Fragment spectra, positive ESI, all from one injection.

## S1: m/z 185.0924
84.9599 [44] | 98.0602 [35] C5H8NO+ (loss of C3H5NO2) | 114.9563 [14] | 116.9719 [12] | 125.0710 [87] C6H9N2O+ (loss of C2H4O2)
132.9669 [13] | 137.0711 [59] C7H9N2O+ (loss of CH4O2) | 139.0867 [112] C7H11N2O+ (loss of CH2O2) | 149.0712 [38] C8H9N2O+ (loss of 2 H2O) | 157.0974 [345] C7H13N2O2+ (loss of CO)
159.0335 [12] | 167.0816 [126] C8H11N2O2+ (loss of H2O) | 185.0923 [1000] C8H13N2O3+ precursor
Call: Ion formula C8H13N2O3+; adduct and structure open. RT = 0.9 min

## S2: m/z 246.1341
85.0286 [44] C4H5O2+ (loss of C7H15NO3) | 122.0968 [36] | 127.0631 [31] | 128.0705 [61] C6H10NO2+ (loss of C5H10O3) | 154.1224 [31]
164.1067 [36] | 182.1176 [292] C10H16NO2+ (loss of CH2O2 + H2O) | 200.1282 [1000] C10H18NO3+ (loss of CH2O2) | 202.9638 [83] | 228.0873 [38]
228.1234 [90] C11H18NO4+ (loss of H2O) | 246.1345 [323] C11H20NO5+ precursor
Call: Likely formula C11H19NO5 ([M+H]+, ion C11H20NO5+). Likely class: Carboxylic acids and derivatives. RT = 1.0 min

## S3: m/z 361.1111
137.9469 [23] | 167.0320 [25] C6H8NaO4+ (loss of C7H14O6) | 181.0475 [49] C7H10NaO4+ (loss of C6H12O6) | 199.1060 [22] | 203.0531 [142] C6H12NaO6+ (loss of C7H10O4)
216.7744 [22] | 329.0843 [270] C12H18NaO9+ (loss of CH4O) | 343.1046 [88] | 361.1112 [1000] C13H22NaO10+ precursor
Call: Likely formula C13H22O10 ([M+Na]+, ion C13H22NaO10+). RT = 1.0 min

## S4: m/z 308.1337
84.0810 [198] C5H10N+ | 87.0443 [64] C4H7O2+ | 102.0913 [125] C5H12NO+ | 115.0392 [79] C5H7O3+ (loss of C7H15NO5) | 128.0706 [39]
130.0863 [390] C6H12NO2+ (loss of C6H10O6) | 133.0496 [1000] C5H9O4+ (loss of C7H13NO4) | 161.0450 [64] C6H9O5+ (loss of C6H13NO3) | 184.0607 [137] | 198.0766 [31]
212.0561 [32] | 226.0718 [40] | 244.0820 [127] C10H14NO6+ (loss of C2H8O2) | 244.1176 [247] C11H18NO5+ (loss of CH2O2 + H2O) | 262.1287 [389] C11H20NO6+ (loss of CH2O2)
290.0874 [36] | 308.1324 [143] C12H22NO8+ precursor
Call: Likely formula C12H21NO8 ([M+H]+, ion C12H22NO8+). RT = 1.0 min

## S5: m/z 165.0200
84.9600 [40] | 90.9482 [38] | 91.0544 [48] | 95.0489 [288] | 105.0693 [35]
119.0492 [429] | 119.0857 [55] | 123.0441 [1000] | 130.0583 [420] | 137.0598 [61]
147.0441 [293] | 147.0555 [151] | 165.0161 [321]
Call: No confident match or formula. RT = 1.0 min

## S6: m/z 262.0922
86.0969 [75] C5H12N+ (loss of C5H4O7) | 88.0760 [185] C4H10NO+ (loss of C6H6O6) | 96.0445 [175] C5H6NO+ (loss of C5H10O6) | 98.0602 [258] C5H8NO+ (loss of C5H8O6) | 110.0604 [74] C6H8NO+ (loss of C4H8O6)
112.0398 [66] C5H6NO2+ (loss of C5H10O5) | 112.0757 [67] C6H10NO+ (loss of C4H6O6) | 114.0554 [86] C5H8NO2+ (loss of C5H8O5) | 116.0709 [174] C5H10NO2+ (loss of C5H6O5) | 128.0345 [59] C5H6NO3+ (loss of C5H10O4)
130.0502 [391] C5H8NO3+ (loss of C5H8O4) | 138.0549 [84] C7H8NO2+ (loss of C3H8O5) | 140.0708 [75] C7H10NO2+ (loss of C3H6O5) | 152.0710 [224] C8H10NO2+ (loss of C2H6O5) | 154.0865 [67] C8H12NO2+ (loss of C2H4O5)
156.0658 [87] C7H10NO3+ (loss of C3H6O4) | 170.0446 [68] C7H8NO4+ (loss of C3H8O3) | 180.0653 [215] C9H10NO3+ (loss of CH6O4) | 182.0809 [303] C9H12NO3+ (loss of CH4O4) | 184.0599 [70] C8H10NO4+ (loss of C2H6O3)
198.0762 [215] C9H12NO4+ (loss of CH2O2 + H2O) | 200.0920 [460] C9H14NO4+ (loss of CH2O3) | 208.0606 [274] C10H10NO4+ (loss of 3 H2O) | 216.1236 [186] | 226.0709 [339] C10H12NO5+ (loss of 2 H2O)
244.0576 [70] | 244.0816 [1000] C10H14NO6+ (loss of H2O) | 262.0926 [963] C10H16NO7+ precursor
Call: Ion formula C10H16NO7+; adduct and structure open. RT = 1.0 min

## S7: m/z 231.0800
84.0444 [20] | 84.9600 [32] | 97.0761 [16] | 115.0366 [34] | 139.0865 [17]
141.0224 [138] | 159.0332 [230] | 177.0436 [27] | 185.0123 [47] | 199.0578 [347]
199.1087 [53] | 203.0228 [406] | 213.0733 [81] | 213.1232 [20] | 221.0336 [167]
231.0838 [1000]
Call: Not annotated. RT = 1.0 min

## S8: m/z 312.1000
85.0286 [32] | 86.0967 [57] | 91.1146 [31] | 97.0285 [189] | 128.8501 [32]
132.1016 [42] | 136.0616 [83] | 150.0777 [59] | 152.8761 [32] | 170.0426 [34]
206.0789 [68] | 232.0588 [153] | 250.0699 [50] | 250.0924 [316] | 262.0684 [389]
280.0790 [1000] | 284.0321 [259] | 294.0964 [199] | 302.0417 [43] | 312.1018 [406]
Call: No annotation. RT = 1.1 min

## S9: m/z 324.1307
84.0807 [35] | 85.0286 [363] C4H5O2+ | 86.0966 [79] | 97.0285 [215] C5H5O2+ | 99.0442 [427] C5H7O2+
127.0391 [1000] C6H7O3+ (loss of C6H15NO6) | 128.1069 [70] | 131.1097 [42] | 140.0710 [47] | 145.0494 [335] C6H9O4+ (loss of C6H13NO5)
152.1075 [55] C9H14NO+ (loss of C3H8O8) | 198.1128 [60] C10H16NO3+ (loss of C2H6O6) | 208.2552 [35] | 210.0761 [43] C10H12NO4+ (loss of C2H10O5) | 224.0921 [62] C11H14NO4+ (loss of CH8O5)
232.0024 [40] | 242.1031 [177] C11H16NO5+ (loss of CH6O4) | 246.1352 [60] C11H20NO5+ (loss of CH2O4) | 256.0808 [57] C11H14NO6+ (loss of CH8O3) | 260.1129 [253] C11H18NO6+ (loss of CH2O2 + H2O)
270.0966 [43] C12H16NO6+ (loss of 3 H2O) | 274.0948 [54] | 274.1286 [46] | 288.1084 [78] C12H18NO7+ (loss of 2 H2O) | 292.1401 [48]
306.1188 [88] C12H20NO8+ (loss of H2O) | 306.1514 [44]
Call: Ion formula C12H22NO9+; adduct and structure open. RT = 1.1 min

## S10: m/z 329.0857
90.0823 [14] | 97.0283 [18] C5H5O2+ | 106.8640 [13] | 108.1299 [16] | 118.0866 [101]
153.0405 [65] C4H9O6+ (loss of C8H9NaO3) | 167.0318 [433] C6H8NaO4+ (loss of C6H10O5) | 167.0824 [14] | 185.0418 [81] C6H10NaO5+ (loss of C6H8O4) | 200.9841 [144]
203.0245 [15] | 218.9955 [124] | 264.8718 [33] | 269.0765 [17] | 279.0204 [17]
279.1311 [22] | 297.0711 [26] | 297.1087 [26] | 297.1407 [32] | 311.0823 [15]
329.0839 [1000] C12H18NaO9+ precursor
Call: Likely formula C12H18O9 ([M+Na]+, ion C12H18NaO9+). RT = 1.1 min.
Structure candidates for C12H18O9 [M+Na]+, most likely first: Penicitriketo, CC(=O)C1(O)C=C(OC2OC(CO)C(O)C(O)C2O)CO1 11%; CC1OC(CO)=C(OC2OC(CO)C(O)C(O)C2O)C1=O 6%; CC1=C(OC2OC(CO)C(O)C(O)C2O)C(=O)C(O)CO1 (in silico) 5%; other 78%

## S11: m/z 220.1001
126.0914 [756] C7H12NO+ (loss of C2H6O2S) | 133.0318 [429] C5H9O2S+ (loss of C4H9NO) | 174.0948 [1000] C8H16NOS+ (loss of CH2O2) | 202.0974 [70] | 220.0997 [340] C9H18NO3S+ precursor
Call: Likely formula C9H17NO3S ([M+H]+, ion C9H18NO3S+). Likely class: Carboxylic acids and derivatives. RT = 1.1 min.
Structure candidates for C9H17NO3S [M+H]+, most likely first: CSCCC(NC(C)C(C)=O)C(=O)O (in silico) 17%; 4-methylsulfanyl-2-(2-oxobutylamino)butanoic acid, CCC(=O)CNC(CCSC)C(=O)O 5%; other 78%

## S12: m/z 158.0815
83.0494 [97] C5H7O+ (loss of C2H5NO2) | 86.0602 [45] C4H8NO+ (loss of C3H4O2) | 88.0760 [46] C4H10NO+ (loss of C3H2O2) | 88.9523 [78] | 97.0078 [62]
98.0602 [978] C5H8NO+ (loss of C2H4O2) | 98.0965 [44] | 99.0441 [56] C5H7O2+ (loss of C2H5NO) | 102.0550 [355] C4H8NO2+ (loss of C3H4O) | 106.9920 [81]
111.9685 [290] | 112.0757 [225] C6H10NO+ (loss of CH2O2) | 112.0868 [40] | 115.0867 [56] | 116.0707 [1000] C5H10NO2+ (loss of C2H2O)
116.0898 [136] | 125.0027 [158] | 126.0547 [39] | 129.9790 [119] | 130.0864 [72] C6H12NO2+ (loss of CO)
140.0347 [35] | 140.0707 [122] C7H10NO2+ (loss of H2O) | 158.0813 [398] C7H12NO3+ precursor
Call: Ion formula C7H12NO3+; adduct and structure open. RT = 1.1 min.
Structure candidates for C7H11NO3 [M+H]+, most likely first: N-acetylproline, CC(=O)N1CCCC1C(=O)O 13%; 1-acetylpyrrolidine-3-carboxylic acid, CC(=O)N1CCC(C(=O)O)C1 5%; other 82%

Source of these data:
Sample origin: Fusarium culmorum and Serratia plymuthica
Mass spectrometer: Q-Exactive
Preparation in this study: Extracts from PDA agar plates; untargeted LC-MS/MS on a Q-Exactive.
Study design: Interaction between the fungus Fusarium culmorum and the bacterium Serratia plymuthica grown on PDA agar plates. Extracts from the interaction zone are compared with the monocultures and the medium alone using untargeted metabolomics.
Treatment: co-culture interaction zone
Medium: PDA agar
Title: Fusarium - Serratia Interaction
MassIVE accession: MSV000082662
